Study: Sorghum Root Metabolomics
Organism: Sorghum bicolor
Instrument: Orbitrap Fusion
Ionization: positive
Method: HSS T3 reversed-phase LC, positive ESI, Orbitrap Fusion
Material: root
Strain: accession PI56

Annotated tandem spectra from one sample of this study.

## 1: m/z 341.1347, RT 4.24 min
[207.076,1.00] "C10H11N2O3+", [191.081,0.11] "C10H11N2O2+", [189.066,0.08] "C10H9N2O2+", [91.057,0.05], [120.955,0.05]
Which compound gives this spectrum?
Likely formula C15H20N2O7 ([M+H]+, ion C15H21N2O7+). Likely class: Diazanaphthalenes.
Candidates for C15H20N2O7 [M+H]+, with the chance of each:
Cc1cc2[nH]c(=O)c(=O)n(CC(O)C(O)C(O)CO)c2cc1CO (in silico), p=0.14
Cc1cc2c(cc1CO)[nH]c(=O)c(=O)n2CC(O)C(O)C(O)CO (in silico), p=0.03
none of these, p=0.83

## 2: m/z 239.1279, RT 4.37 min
[131.085,1.00] "C10H11+", [149.096,0.42] "C10H13O+", [157.101,0.28] "C12H13+", [142.077,0.15] "C11H10+•", [91.054,0.14] "C7H7+", [129.070,0.12] "C10H9+", [145.101,0.10] "C11H13+", [185.096,0.08] "C13H13O+", [173.096,0.08] "C12H13O+", [143.086,0.06] "C11H11+", [105.069,0.06] "C8H9+", [91.912,0.06]
Annotation?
Composition C13H19O4+; not identified further.

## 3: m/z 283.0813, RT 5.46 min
[121.028,1.00] "C7H5O2+", [139.039,0.11] "C7H7O3+", [95.049,0.07] "C6H7O+", [275.764,0.06], [101.072,0.06]
Identity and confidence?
Composition C13H15O7+; not identified further.

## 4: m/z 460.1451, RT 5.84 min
[137.059,1.00] "C8H9O2+", [165.054,0.61] "C9H9O3+", [109.064,0.29] "C7H9O+", [119.049,0.13] "C8H7O+", [93.069,0.13] "C7H9+", [147.044,0.10] "C9H7O2+", [81.070,0.05] "C6H9+", [91.054,0.04] "C7H7+"
Best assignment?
C19H26NO12+ fits the precursor and fragments; [M+NH4]+ of C19H22O12. Structure not assigned.

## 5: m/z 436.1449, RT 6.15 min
[171.065,1.00] "C8H11O4+", [139.039,0.66] "C7H7O3+", [111.044,0.06] "C6H7O2+", [85.028,0.04] "C4H5O2+", [195.065,0.04], [163.039,0.04], [159.028,0.03], [127.038,0.03]
What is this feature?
Composition C17H26NO12+; not identified further.

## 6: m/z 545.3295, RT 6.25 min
[129.102,1.00] "C6H13N2O+", [200.139,0.38] "C9H18N3O2+", [84.080,0.14] "C5H10N+", [426.272,0.13], [408.257,0.07], [295.213,0.06] "C15H27N4O2+", [197.166,0.06], [242.186,0.05] "C12H24N3O2+", [361.244,0.05], [268.854,0.05], [313.186,0.05], [278.987,0.04], [238.958,0.04], [165.022,0.04]
What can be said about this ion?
Likely formula C24H44N6O8 ([M+H]+, ion C24H45N6O8+). Likely class: Carboxylic acids and derivatives.

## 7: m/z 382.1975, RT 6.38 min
[86.096,1.00] "C5H12N+", [157.133,0.84] "C8H17N2O+", [152.070,0.43] "C8H10NO2+", [181.049,0.22] "C9H9O4+", [198.076,0.18] "C9H12NO4+", [139.039,0.05] "C7H7O3+"
Identity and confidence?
Likely formula C18H27N3O6 ([M+H]+, ion C18H28N3O6+).

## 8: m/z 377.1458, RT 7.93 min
[243.088,1.00] "C12H11N4O2+", [377.145,0.07] "C17H21N4O6+ precursor", [172.087,0.07] "C10H10N3+", [288.232,0.06], [99.044,0.05] "C5H7O2+"
Best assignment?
[M+H]+ of C17H20N4O6: Riboflavin, Cc1cc2nc3c(=O)[nH]c(=O)nc-3n(CC(O)C(O)C(O)CO)c2cc1C, or an isomer much like it. Likely class: Pteridines and derivatives.
Candidates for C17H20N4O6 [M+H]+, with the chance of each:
Riboflavin, Cc1cc2nc3c(=O)[nH]c(=O)nc-3n(CC(O)C(O)C(O)CO)c2cc1C, p=0.48
Cc1ccc2c(nc3c(=O)[nH]c(=O)nc-3n2CC(O)C(O)C(O)CO)c1C, p=0.17
Cc1ccc2nc3c(=O)[nH]c(=O)nc-3n(CC(O)C(O)C(O)CO)c2c1C, p=0.06
none of these, p=0.29

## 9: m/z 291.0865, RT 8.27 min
[189.054,1.00] "C11H9O3+", [203.107,0.20] "C13H15O2+", [207.065,0.13] "C11H11O4+", [161.059,0.11] "C10H9O2+"
Identity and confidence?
Composition C15H15O6+; not identified further.

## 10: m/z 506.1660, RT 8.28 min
[147.044,1.00] "C9H7O2+", [164.071,0.17] "C9H10NO2+", [122.060,0.11] "C7H8NO+", [123.044,0.09] "C7H7O2+", [165.054,0.06] "C9H9O3+", [153.868,0.05], [291.088,0.05], [154.078,0.05], [269.739,0.05], [97.117,0.04]
What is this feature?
Likely formula C24H27NO11 ([M+H]+, ion C24H28NO11+).

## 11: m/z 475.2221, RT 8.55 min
[247.111,1.00], [201.123,0.35] "C9H17N2O3+", [86.096,0.06] "C5H12N+", [150.058,0.04] "C5H12NO2S+", [392.194,0.03], [162.184,0.03]
Annotation?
Likely formula C20H34N4O7S ([M+H]+, ion C20H35N4O7S+). Likely class: Polypeptides.

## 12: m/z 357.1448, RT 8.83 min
[119.049,1.00] "C8H7O+", [192.065,0.35] "C10H10NO3+", [175.039,0.23] "C10H7O3+", [195.028,0.14] "C9H7O5+", [91.054,0.08] "C7H7+", [169.049,0.08] "C8H9O4+", [120.081,0.06] "C8H10N+", [85.899,0.04], [241.824,0.04], [119.109,0.04]
What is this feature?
Likely formula C19H20N2O5 ([M+H]+, ion C19H21N2O5+).
Candidates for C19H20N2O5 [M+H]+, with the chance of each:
NC(Cc1ccc(C(=O)NC(Cc2ccccc2)C(=O)O)cc1)C(=O)O (in silico), p=0.14
none of these, p=0.86

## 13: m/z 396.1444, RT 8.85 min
[307.096,1.00] "C19H15O4+", [378.133,0.44] "C22H20NO5+", [279.102,0.19] "C18H15O3+", [267.066,0.11], [336.120,0.09], [281.079,0.08], [309.112,0.07] "C19H17O4+"
Identity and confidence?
Composition C22H22NO6+; not identified further.

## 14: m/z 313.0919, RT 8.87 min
[151.039,1.00] "C8H7O3+", [91.054,0.11] "C7H7+", [207.079,0.08], [81.033,0.07] "C5H5O+", [111.044,0.06] "C6H7O2+"
What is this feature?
Likely formula C14H16O8 ([M+H]+, ion C14H17O8+).

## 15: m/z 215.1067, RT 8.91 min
[145.101,1.00] "C11H13+", [123.080,0.39] "C8H11O+", [172.088,0.31] "C12H12O+•", [119.085,0.23] "C9H11+", [121.101,0.22], [169.101,0.21] "C13H13+", [105.069,0.19] "C8H9+", [145.064,0.18] "C10H9O+", [187.112,0.17] "C13H15O+", [117.069,0.15] "C9H9+", [159.117,0.15] "C12H15+", [144.093,0.14] "C11H12+•", [114.091,0.13], [154.077,0.12] "C12H10+•", [131.085,0.12] "C10H11+", [143.085,0.12] "C11H11+", [142.077,0.09], [129.070,0.08] "C10H9+", [159.080,0.06] "C11H11O+", [157.101,0.06] "C12H13+", [125.060,0.06] "C7H9O2+", [167.085,0.05] "C13H11+", [109.066,0.05]
Identity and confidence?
Composition C14H15O2+; not identified further.

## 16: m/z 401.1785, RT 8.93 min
[239.125,1.00] "C11H20NaO4+", [401.179,0.22] "C17H30NaO9+ precursor", [203.053,0.16] "C6H12NaO6+", [193.120,0.13] "C10H18NaO2+", [357.188,0.08] "C16H30NaO7+", [355.174,0.08], [86.096,0.07], [239.151,0.07], [239.098,0.06], [185.042,0.06] "C6H10NaO5+", [315.313,0.04], [324.396,0.04], [187.047,0.03]
Which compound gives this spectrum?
Likely formula C17H30O9 ([M+Na]+, ion C17H30NaO9+).

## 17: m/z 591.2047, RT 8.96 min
[232.071,1.00] "C11H13NaO4+•", [591.205,0.83] "C27H36NaO13+ precursor", [185.042,0.24] "C6H10NaO5+", [381.116,0.19] "C18H21O9+", [201.036,0.15] "C6H10NaO6+", [407.131,0.14] "C18H24NaO9+", [365.121,0.13] "C16H22NaO8+", [203.052,0.13] "C6H12NaO6+", [233.078,0.11] "C11H14NaO4+", [113.020,0.08] "C3H6NaO3+", [561.193,0.05] "C26H34NaO12+", [185.058,0.04], [167.032,0.03]
Which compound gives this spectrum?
Likely formula C27H36O13 ([M+Na]+, ion C27H36NaO13+).
Candidates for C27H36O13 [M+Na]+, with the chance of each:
Citrusin B, COc1cc(C(O)C(CO)Oc2c(OC)cc(C=CCO)cc2OC)ccc1OC1OC(CO)C(O)C(O)C1O, p=0.06
COc1cc(C(O)C(COC2OC(CO)C(O)C(O)C2O)Oc2c(OC)cc(C=CCO)cc2OC)ccc1O, p=0.05
Guaiacylglycerol beta-sinapyl ether 7-O-glucoside, COc1cc(C(OC2OC(CO)C(O)C(O)C2O)C(CO)Oc2c(OC)cc(C=CCO)cc2OC)ccc1O, p=0.05
none of these, p=0.84

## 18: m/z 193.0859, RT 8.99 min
[121.064,1.00] "C8H9O+", [149.059,0.54] "C9H9O2+", [91.054,0.37] "C7H7+", [105.069,0.33] "C8H9+", [95.049,0.32] "C6H7O+", [93.070,0.16] "C7H9+", [133.064,0.13] "C9H9O+", [133.101,0.10], [103.054,0.09] "C8H7+", [105.044,0.06], [175.075,0.06] "C11H11O2+", [118.041,0.06], [115.054,0.06] "C9H7+", [119.085,0.04] "C9H11+", [147.080,0.03] "C10H11O+"
What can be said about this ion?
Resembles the [M+H-H2O]+ spectrum of Genipin (COC(=O)C1=COC(O)C2C(CO)=CCC12, m/z 209.0808); the precursor differs by -O. That gives C11H13O3+. The scaffold is a hypothesis.

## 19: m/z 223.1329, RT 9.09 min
[133.101,1.00] "C10H13+", [105.069,0.28] "C8H9+", [91.054,0.11] "C7H7+", [159.117,0.09] "C12H15+", [145.101,0.06] "C11H13+", [131.085,0.06] "C10H11+", [149.059,0.06] "C9H9O2+", [135.116,0.05] "C10H15+", [187.111,0.05] "C13H15O+", [93.069,0.04] "C7H9+", [117.069,0.04] "C9H9+", [131.049,0.04], [107.085,0.04]
Best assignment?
Composition C13H19O3+; not identified further.

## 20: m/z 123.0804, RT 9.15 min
[123.080,1.00] "C8H11O+ precursor", [95.049,0.73] "C6H7O+", [105.044,0.15], [108.056,0.07] "C7H8O+•", [81.070,0.05] "C6H9+", [105.069,0.05] "C8H9+", [95.085,0.04] "C7H11+", [91.054,0.03] "C7H7+", [93.070,0.02]
What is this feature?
Composition C8H11O+; not identified further. Likely class: Phenols.

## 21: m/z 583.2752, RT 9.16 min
[299.200,1.00] "C20H27O2+", [253.195,0.62] "C19H25+", [271.205,0.52] "C19H27O+", [317.211,0.14], [219.138,0.12] "C14H19O2+", [127.038,0.07] "C6H7O3+", [173.132,0.06] "C13H17+", [85.028,0.06] "C4H5O2+", [281.189,0.06] "C20H25O+", [253.164,0.04], [105.018,0.04], [109.028,0.03], [197.132,0.03], [211.149,0.03]
Best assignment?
Composition C29H43O12+; not identified further.

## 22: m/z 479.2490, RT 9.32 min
[121.028,1.00] "C7H5O2+", [193.159,0.73] "C13H21O+", [175.148,0.68] "C13H19+", [285.206,0.40] "C16H29O4+", [95.085,0.30] "C7H11+", [151.148,0.26] "C11H19+", [81.070,0.13] "C6H9+", [109.101,0.12] "C8H13+", [133.101,0.11] "C10H13+", [147.116,0.09] "C11H15+", [211.169,0.09] "C13H23O2+", [149.132,0.08] "C11H17+", [119.086,0.07] "C9H11+", [135.117,0.06] "C10H15+", [99.080,0.06] "C6H11O+", [141.018,0.05] "C6H5O4+", [107.085,0.04] "C8H11+", [105.070,0.04] "C8H9+", [85.064,0.04], [267.197,0.04], [165.163,0.03]
Identity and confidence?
Composition C22H39O11+; not identified further. This ion alone may not settle the call.
